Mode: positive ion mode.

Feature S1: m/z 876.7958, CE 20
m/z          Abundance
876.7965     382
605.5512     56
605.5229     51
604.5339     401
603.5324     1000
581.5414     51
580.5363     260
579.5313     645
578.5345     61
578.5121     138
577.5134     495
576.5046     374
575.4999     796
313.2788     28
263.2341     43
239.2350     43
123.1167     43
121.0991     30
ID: Lipid: TG 52:2 (C55H102O6, [M+NH4]+). Retention time: 9.3 min.
Assigned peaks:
- 876.7965 C55H106NO6+ (precursor)
- 605.5512 C39H73O4+
- 603.5324 C39H71O4+
- 578.5121 C36H68NO4+
- 123.1167 C9H15+

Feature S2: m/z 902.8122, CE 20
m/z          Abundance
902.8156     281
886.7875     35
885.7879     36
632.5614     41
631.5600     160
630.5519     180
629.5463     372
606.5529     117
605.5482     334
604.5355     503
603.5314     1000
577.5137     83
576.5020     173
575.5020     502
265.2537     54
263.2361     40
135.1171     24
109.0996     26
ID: Level 3: TG 54:3 | C57H104O6 | [M+NH4]+. Retention time: 9.2 min.
Assigned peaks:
- 902.8156 C57H108NO6+ (precursor)
- 605.5482 C39H73O4+
- 575.5020 C37H67O4+
- 265.2537 C18H33O+

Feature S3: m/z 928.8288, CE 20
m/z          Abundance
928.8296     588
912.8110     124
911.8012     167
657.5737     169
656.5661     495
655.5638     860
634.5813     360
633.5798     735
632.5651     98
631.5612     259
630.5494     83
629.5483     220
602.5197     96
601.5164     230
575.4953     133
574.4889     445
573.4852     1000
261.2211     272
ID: Level 3: TG 56:4 | C59H106O6 | [M+NH4]+. Retention time: 9.4 min.
Assigned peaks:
- 928.8296 C59H110NO6+ (precursor)
- 912.8110 C59H108O6+•
- 655.5638 C43H75O4+
- 633.5798 C41H77O4+
- 629.5483 C41H73O4+
- 601.5164 C39H69O4+
- 573.4852 C37H65O4+
- 261.2211 C18H29O+

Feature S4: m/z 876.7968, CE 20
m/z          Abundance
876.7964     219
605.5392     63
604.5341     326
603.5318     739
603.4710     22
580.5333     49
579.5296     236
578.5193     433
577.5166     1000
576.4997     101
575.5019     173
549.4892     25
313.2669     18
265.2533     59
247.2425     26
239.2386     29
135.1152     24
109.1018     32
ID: Level 3: TG 52:2 | C55H102O6 | [M+NH4]+. Sum composition; the individual chains are not resolved. Retention time: 9.2 min.
Assigned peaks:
- 876.7964 C55H106NO6+ (precursor)
- 603.5318 C39H71O4+
- 577.5166 C37H69O4+
- 576.4997 C36H66NO4+
- 575.5019 C37H67O4+
- 265.2533 C18H33O+

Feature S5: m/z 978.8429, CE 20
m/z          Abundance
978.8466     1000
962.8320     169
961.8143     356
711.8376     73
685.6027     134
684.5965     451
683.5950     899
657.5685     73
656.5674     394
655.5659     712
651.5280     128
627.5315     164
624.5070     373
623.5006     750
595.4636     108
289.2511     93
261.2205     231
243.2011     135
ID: Composition C63H112NO6+; not identified further. Class: Glycerolipids. Retention time: 9.3 min.
Assigned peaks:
- 978.8466 C63H112NO6+ (precursor)
- 962.8320 C63H110O6+•
- 683.5950 C45H79O4+
- 655.5659 C43H75O4+
- 627.5315 C41H71O4+
- 623.5006 C41H67O4+
- 289.2511 C20H33O+
- 261.2205 C18H29O+

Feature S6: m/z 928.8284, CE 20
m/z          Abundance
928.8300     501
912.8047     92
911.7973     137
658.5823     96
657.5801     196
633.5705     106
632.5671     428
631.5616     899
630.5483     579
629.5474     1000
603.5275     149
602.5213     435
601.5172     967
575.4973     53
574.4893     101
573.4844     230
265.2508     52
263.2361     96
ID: Composition C59H110NO6+; not identified further. Class: Glycerolipids. Retention time: 9.3 min.
Assigned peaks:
- 928.8300 C59H110NO6+ (precursor)
- 912.8047 C58H106NO6+ loss of CH4
- 657.5801 C43H77O4+
- 630.5483 C40H72NO4+
- 629.5474 C41H73O4+
- 601.5172 C39H69O4+
- 263.2361 C18H31O+

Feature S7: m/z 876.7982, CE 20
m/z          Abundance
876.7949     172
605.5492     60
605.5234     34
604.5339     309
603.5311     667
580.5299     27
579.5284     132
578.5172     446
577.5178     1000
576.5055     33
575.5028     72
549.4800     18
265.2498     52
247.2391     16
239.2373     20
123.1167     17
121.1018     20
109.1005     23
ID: Composition C55H106NO6+; not identified further. Class: Glycerolipids. Retention time: 9.2 min.
Assigned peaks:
- 876.7949 C55H106NO6+ (precursor)
- 605.5492 C39H73O4+
- 578.5172 C36H68NO4+
- 577.5178 C37H69O4+
- 575.5028 C37H67O4+

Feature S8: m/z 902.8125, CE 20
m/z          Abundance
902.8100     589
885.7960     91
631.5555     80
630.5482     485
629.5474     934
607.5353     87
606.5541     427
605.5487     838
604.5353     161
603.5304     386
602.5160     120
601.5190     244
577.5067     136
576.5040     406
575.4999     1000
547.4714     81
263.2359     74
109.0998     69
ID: Formula only (level 4): ion C57H108NO6+; adduct uncertain. Retention time: 9.4 min.
Assigned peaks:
- 902.8100 C57H108NO6+ (precursor)
- 630.5482 C40H72NO4+
- 629.5474 C41H73O4+
- 605.5487 C39H73O4+
- 602.5160 C38H68NO4+
- 601.5190 C39H69O4+
- 547.4714 C35H63O4+
- 263.2359 C18H31O+

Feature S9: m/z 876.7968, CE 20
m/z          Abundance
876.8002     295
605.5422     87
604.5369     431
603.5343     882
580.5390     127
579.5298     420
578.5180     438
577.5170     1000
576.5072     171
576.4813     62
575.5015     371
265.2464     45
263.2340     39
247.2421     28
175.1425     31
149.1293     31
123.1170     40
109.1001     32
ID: Level 3: TG 52:2 | C55H102O6 | [M+NH4]+. Retention time: 9.2 min.
Assigned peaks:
- 876.8002 C55H106NO6+ (precursor)
- 603.5343 C39H71O4+
- 577.5170 C37H69O4+
- 575.5015 C37H67O4+
- 123.1170 C9H15+

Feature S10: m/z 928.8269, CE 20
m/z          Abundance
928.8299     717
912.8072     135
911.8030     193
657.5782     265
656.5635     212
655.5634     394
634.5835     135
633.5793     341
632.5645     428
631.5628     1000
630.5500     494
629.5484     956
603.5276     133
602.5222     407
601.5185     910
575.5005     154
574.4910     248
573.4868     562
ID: Composition C59H110NO6+; not identified further. Class: Glycerolipids. Retention time: 9.4 min.
Assigned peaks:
- 928.8299 C59H110NO6+ (precursor)
- 911.8030 C59H107O6+ loss of NH3
- 656.5635 C42H74NO4+
- 655.5634 C43H75O4+
- 633.5793 C41H77O4+
- 631.5628 C41H75O4+
- 629.5484 C41H73O4+
- 601.5185 C39H69O4+
- 575.5005 C37H67O4+
- 573.4868 C37H65O4+

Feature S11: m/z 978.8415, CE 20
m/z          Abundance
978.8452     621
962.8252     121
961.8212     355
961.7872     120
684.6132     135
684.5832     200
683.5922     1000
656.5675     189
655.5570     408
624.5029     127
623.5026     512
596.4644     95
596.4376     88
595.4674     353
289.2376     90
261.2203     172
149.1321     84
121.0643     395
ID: Level 3: TG 60:7 | C63H108O6 | [M+NH4]+. Retention time: 9.3 min.
Assigned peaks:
- 978.8452 C63H112NO6+ (precursor)
- 961.8212 C63H109O6+ loss of NH3
- 684.6132 C41H82NO6+
- 623.5026 C41H67O4+
- 596.4644 C38H62NO4+
- 289.2376 C16H33O4+
- 261.2203 C18H29O+
- 149.1321 C11H17+
- 121.0643 C8H9O+

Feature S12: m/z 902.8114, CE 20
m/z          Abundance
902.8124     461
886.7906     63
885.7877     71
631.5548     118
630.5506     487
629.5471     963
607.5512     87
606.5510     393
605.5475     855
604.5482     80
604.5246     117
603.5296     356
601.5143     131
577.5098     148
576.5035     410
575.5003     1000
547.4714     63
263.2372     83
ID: Lipid: TG 54:3 (C57H104O6, [M+NH4]+). Only the total of carbons and double bonds is known. Retention time: 9.3 min.
Assigned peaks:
- 902.8124 C57H108NO6+ (precursor)
- 885.7877 C57H105O6+ loss of NH3
- 605.5475 C39H73O4+
- 604.5482 C35H74NO6+
- 547.4714 C35H63O4+
- 263.2372 C18H31O+

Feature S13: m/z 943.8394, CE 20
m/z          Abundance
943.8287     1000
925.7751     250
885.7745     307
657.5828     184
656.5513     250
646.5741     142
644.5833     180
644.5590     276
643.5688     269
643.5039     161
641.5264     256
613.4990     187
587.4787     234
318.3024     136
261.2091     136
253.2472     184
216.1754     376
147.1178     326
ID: Composition C59H111N2O6+; not identified further. This ion alone may not settle the call. Retention time: 9.3 min.
Assigned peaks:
- 885.7745 C56H103NO6+•
- 657.5828 C43H77O4+
- 656.5513 C41H72N2O4+•
- 646.5741 C41H76NO4+
- 644.5833 C38H78NO6+
- 644.5590 C41H74NO4+
- 643.5688 C42H75O4+
- 587.4787 C36H63N2O4+
- 318.3024 C21H38N2+•
- 261.2091 C17H27NO+•
- 216.1754 C15H22N+
- 147.1178 C11H15+

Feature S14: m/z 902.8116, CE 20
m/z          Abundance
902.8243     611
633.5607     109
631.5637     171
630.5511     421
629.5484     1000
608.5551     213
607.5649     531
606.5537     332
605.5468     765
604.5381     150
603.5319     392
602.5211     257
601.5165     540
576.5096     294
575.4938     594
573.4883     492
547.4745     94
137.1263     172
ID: Composition C57H108NO6+; not identified further. Class: Glycerolipids. Retention time: 9.4 min.
Assigned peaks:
- 902.8243 C57H108NO6+ (precursor)
- 631.5637 C41H75O4+
- 629.5484 C41H73O4+
- 607.5649 C39H75O4+
- 603.5319 C39H71O4+
- 601.5165 C39H69O4+
- 576.5096 C37H68O4+•
- 575.4938 C36H65NO4+•
- 573.4883 C37H65O4+
- 547.4745 C35H63O4+

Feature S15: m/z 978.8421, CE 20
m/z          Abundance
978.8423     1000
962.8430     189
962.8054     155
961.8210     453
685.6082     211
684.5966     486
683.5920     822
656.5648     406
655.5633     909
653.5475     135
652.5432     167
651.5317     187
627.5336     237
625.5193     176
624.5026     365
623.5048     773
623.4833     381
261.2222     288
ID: Formula only (level 4): ion C63H112NO6+; adduct uncertain. Retention time: 9.2 min.
Assigned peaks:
- 978.8423 C63H112NO6+ (precursor)
- 961.8210 C63H109O6+ loss of NH3
- 655.5633 C43H75O4+
- 653.5475 C43H73O4+
- 652.5432 C43H72O4+•
- 651.5317 C43H71O4+
- 627.5336 C41H71O4+
- 625.5193 C41H69O4+
- 623.5048 C41H67O4+
- 261.2222 C18H29O+

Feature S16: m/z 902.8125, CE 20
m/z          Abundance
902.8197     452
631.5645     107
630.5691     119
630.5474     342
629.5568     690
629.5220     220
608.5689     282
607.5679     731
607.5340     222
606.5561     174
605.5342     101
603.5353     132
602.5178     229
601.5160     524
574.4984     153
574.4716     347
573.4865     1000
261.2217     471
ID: Composition C57H108NO6+; not identified further. Class: Glycerolipids. Retention time: 9.4 min.
Assigned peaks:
- 902.8197 C57H108NO6+ (precursor)
- 631.5645 C41H75O4+
- 630.5691 C37H76NO6+
- 630.5474 C40H72NO4+
- 607.5679 C39H75O4+
- 603.5353 C39H71O4+
- 601.5160 C39H69O4+
- 574.4984 C37H66O4+•
- 573.4865 C37H65O4+
- 261.2217 C18H29O+

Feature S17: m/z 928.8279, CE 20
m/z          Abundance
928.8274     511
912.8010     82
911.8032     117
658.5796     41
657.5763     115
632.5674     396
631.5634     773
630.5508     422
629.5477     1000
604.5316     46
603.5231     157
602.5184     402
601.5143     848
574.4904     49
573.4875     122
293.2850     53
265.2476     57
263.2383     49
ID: Lipid: TG 56:4 (C59H106O6, [M+NH4]+). Sum composition; the individual chains are not resolved. Retention time: 9.3 min.
Assigned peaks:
- 928.8274 C59H110NO6+ (precursor)
- 912.8010 C58H106NO6+ loss of CH4
- 911.8032 C59H107O6+ loss of NH3
- 631.5634 C41H75O4+
- 629.5477 C41H73O4+
- 604.5316 C38H70NO4+
- 573.4875 C37H65O4+
- 293.2850 C20H37O+
- 263.2383 C18H31O+

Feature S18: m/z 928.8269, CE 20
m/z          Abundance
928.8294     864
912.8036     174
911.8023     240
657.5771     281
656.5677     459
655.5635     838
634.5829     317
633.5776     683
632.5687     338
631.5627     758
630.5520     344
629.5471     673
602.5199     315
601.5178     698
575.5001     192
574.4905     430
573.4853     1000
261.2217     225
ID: [M+NH4]+ of TG 56:4, C59H106O6 (rule-based lipid annotation). Retention time: 9.4 min.
Assigned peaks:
- 928.8294 C59H110NO6+ (precursor)
- 912.8036 C58H106NO6+ loss of CH4
- 911.8023 C59H107O6+ loss of NH3
- 655.5635 C43H75O4+
- 631.5627 C41H75O4+
- 601.5178 C39H69O4+
- 573.4853 C37H65O4+
- 261.2217 C18H29O+

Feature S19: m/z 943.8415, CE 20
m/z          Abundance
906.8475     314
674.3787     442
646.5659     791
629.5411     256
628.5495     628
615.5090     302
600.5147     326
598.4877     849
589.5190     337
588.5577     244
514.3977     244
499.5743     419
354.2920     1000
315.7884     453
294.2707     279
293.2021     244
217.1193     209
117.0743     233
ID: Composition C59H111N2O6+; not identified further. This ion alone may not settle the call. Retention time: 9.4 min.
Assigned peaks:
- 646.5659 C40H74N2O4+•
- 629.5411 C40H71NO4+•
- 628.5495 C37H74NO6+
- 615.5090 C38H67N2O4+
- 589.5190 C38H69O4+
- 588.5577 C35H74NO5+
- 354.2920 C25H38O+•
- 293.2021 C20H25N2+
- 217.1193 C9H17N2O4+

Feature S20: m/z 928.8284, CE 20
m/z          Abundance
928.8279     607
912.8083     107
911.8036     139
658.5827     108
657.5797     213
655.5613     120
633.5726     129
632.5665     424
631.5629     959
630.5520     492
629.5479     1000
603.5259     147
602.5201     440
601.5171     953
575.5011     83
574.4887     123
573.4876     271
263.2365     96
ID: [M+NH4]+ of TG 56:4, C59H106O6 (rule-based lipid annotation). Only the total of carbons and double bonds is known. Retention time: 9.4 min.
Assigned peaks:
- 928.8279 C59H110NO6+ (precursor)
- 911.8036 C59H107O6+ loss of NH3
- 657.5797 C43H77O4+
- 631.5629 C41H75O4+
- 629.5479 C41H73O4+
- 601.5171 C39H69O4+
- 575.5011 C37H67O4+
- 573.4876 C37H65O4+
- 263.2365 C18H31O+

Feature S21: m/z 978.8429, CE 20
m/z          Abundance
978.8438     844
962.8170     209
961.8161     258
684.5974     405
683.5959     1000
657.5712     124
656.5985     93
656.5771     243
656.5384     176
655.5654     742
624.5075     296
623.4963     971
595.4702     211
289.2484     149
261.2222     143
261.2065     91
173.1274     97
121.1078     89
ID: Composition C63H112NO6+; not identified further. Class: Glycerolipids. Retention time: 9.3 min.
Assigned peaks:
- 978.8438 C63H112NO6+ (precursor)
- 962.8170 C62H108NO6+ loss of CH4
- 683.5959 C45H79O4+
- 657.5712 C42H75NO4+•
- 656.5985 C43H78NO3+
- 656.5771 C43H76O4+•
- 656.5384 C42H72O5+•
- 655.5654 C43H75O4+
- 595.4702 C39H63O4+
- 261.2222 C18H29O+
- 261.2065 C14H29O4+

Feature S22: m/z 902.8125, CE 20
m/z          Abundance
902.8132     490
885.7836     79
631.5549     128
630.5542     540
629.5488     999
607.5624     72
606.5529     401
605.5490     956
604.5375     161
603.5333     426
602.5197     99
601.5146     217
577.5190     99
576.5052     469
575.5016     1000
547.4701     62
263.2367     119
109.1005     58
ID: triacylglycerol; TG 54:3; C57H104O6; [M+NH4]+. Retention time: 9.3 min.
Assigned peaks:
- 902.8132 C57H108NO6+ (precursor)
- 629.5488 C41H73O4+
- 605.5490 C39H73O4+
- 603.5333 C39H71O4+
- 577.5190 C37H69O4+
- 575.5016 C37H67O4+
- 547.4701 C35H63O4+
- 263.2367 C18H31O+
- 109.1005 C8H13+

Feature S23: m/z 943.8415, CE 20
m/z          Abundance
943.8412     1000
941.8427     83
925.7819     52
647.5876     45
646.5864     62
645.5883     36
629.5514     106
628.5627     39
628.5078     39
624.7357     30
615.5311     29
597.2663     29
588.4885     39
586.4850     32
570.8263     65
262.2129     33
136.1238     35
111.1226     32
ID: Composition C59H111N2O6+; not identified further. This ion alone may not settle the call. Retention time: 9.3 min.
Assigned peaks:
- 943.8412 C59H111N2O6+ (precursor)
- 647.5876 C41H77NO4+•
- 629.5514 C41H73O4+
- 628.5078 C40H68O5+•
- 615.5311 C35H71N2O6+
- 588.4885 C36H64N2O4+•
- 586.4850 C37H64NO4+

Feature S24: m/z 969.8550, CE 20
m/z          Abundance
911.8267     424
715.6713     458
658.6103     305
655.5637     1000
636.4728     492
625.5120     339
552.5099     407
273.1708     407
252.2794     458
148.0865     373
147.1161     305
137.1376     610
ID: Composition C61H113N2O6+; not identified further. This ion alone may not settle the call. Retention time: 9.4 min.
Assigned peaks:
- 911.8267 C59H109NO5+•
- 715.6713 C46H87N2O3+
- 625.5120 C36H69N2O6+
- 273.1708 C14H25O5+
- 147.1161 C11H15+

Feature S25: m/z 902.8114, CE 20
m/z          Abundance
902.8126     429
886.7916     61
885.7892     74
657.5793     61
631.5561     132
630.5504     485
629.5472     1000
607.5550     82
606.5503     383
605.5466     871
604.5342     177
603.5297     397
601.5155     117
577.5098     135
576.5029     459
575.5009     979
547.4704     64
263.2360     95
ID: Lipid: TG 54:3 (C57H104O6, [M+NH4]+). Sum composition; the individual chains are not resolved. Retention time: 9.3 min.
Assigned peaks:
- 902.8126 C57H108NO6+ (precursor)
- 885.7892 C57H105O6+ loss of NH3
- 657.5793 C43H77O4+
- 629.5472 C41H73O4+
- 575.5009 C37H67O4+
- 547.4704 C35H63O4+
- 263.2360 C18H31O+

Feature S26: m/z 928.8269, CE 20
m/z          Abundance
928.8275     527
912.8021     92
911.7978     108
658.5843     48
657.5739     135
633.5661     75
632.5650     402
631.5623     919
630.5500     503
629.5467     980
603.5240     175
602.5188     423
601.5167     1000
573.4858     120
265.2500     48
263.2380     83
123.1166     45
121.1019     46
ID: Lipid: TG 56:4 (C59H106O6, [M+NH4]+). Retention time: 9.3 min.
Assigned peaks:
- 928.8275 C59H110NO6+ (precursor)
- 912.8021 C58H106NO6+ loss of CH4
- 601.5167 C39H69O4+
- 573.4858 C37H65O4+
- 263.2380 C18H31O+
- 123.1166 C9H15+
- 121.1019 C9H13+

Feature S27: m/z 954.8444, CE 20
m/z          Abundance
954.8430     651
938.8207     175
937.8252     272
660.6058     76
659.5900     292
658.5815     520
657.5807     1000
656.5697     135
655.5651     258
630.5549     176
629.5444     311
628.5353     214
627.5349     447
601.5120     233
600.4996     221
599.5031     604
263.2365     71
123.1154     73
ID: Composition C61H112NO6+; not identified further. Class: Glycerolipids. Retention time: 9.4 min.
Assigned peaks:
- 954.8430 C61H112NO6+ (precursor)
- 938.8207 C60H108NO6+ loss of CH4
- 937.8252 C61H109O6+ loss of NH3
- 657.5807 C43H77O4+
- 655.5651 C43H75O4+
- 630.5549 C41H74O4+•
- 627.5349 C41H71O4+
- 600.4996 C38H66NO4+
- 599.5031 C39H67O4+
- 263.2365 C18H31O+

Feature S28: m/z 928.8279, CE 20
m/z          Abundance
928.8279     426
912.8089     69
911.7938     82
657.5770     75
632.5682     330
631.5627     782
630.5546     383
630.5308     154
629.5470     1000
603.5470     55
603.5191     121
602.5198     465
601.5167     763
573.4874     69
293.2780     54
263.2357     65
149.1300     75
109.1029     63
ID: triacylglycerol; TG 56:4; C59H106O6; [M+NH4]+. Retention time: 9.3 min.
Assigned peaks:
- 928.8279 C59H110NO6+ (precursor)
- 631.5627 C41H75O4+
- 601.5167 C39H69O4+
- 573.4874 C37H65O4+
- 263.2357 C18H31O+

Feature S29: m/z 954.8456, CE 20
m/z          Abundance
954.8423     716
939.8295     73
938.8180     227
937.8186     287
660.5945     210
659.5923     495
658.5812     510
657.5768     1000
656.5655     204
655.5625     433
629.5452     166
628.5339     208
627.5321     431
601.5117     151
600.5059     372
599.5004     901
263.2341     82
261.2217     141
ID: Level 4: C61H112NO6+. Retention time: 9.4 min.
Assigned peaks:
- 954.8423 C61H112NO6+ (precursor)
- 938.8180 C60H108NO6+ loss of CH4
- 937.8186 C61H109O6+ loss of NH3
- 627.5321 C41H71O4+
- 599.5004 C39H67O4+
- 261.2217 C18H29O+

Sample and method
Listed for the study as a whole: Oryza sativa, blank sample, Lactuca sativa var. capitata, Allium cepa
MS platform: Waters Xevo G2 Q-Tof
Run details: organism: Brassica napus; tissue: seed
Project: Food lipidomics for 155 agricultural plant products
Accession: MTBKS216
